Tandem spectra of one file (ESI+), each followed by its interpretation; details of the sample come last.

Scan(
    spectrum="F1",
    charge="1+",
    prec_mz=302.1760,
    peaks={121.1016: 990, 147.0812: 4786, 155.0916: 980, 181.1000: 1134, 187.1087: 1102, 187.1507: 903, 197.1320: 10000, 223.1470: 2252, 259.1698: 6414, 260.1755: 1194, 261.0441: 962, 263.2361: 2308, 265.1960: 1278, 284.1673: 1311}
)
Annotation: Ion formula C18H24NO3+; adduct and structure open. Retention time: 5.7 min.
Peak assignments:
259.1698 C17H23O2+ (HNCO lost)
197.1320 C15H17+
147.0812 C10H11O+
121.1016 C9H13+

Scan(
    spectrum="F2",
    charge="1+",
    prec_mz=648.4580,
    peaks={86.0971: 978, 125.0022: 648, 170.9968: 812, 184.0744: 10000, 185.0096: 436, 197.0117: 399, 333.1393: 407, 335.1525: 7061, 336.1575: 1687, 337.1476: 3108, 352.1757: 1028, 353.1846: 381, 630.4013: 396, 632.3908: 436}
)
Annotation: Level 3: PC 26:1 | C34H66NO8P | [M+H]+. Retention time: 5.9 min.
Peak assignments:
184.0744 C5H15NO4P+
86.0971 C5H12N+

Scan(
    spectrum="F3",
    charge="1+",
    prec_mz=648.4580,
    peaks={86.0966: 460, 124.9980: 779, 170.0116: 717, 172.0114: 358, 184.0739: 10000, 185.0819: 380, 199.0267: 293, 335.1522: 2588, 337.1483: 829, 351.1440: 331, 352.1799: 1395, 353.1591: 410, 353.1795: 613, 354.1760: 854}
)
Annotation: Lipid: PC 26:1 (C34H66NO8P, [M+H]+). Retention time: 5.9 min.
Peak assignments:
352.1799 C19H29O4P+•
184.0739 C5H15NO4P+
86.0966 C5H12N+

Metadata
Organism or sample type: Lecanicillium psalliotae
MS platform: Xevo TQ MS
Study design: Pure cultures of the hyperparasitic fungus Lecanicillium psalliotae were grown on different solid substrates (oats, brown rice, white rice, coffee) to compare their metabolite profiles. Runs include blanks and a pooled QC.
This injection: strain: H35; medium: white rice
Study: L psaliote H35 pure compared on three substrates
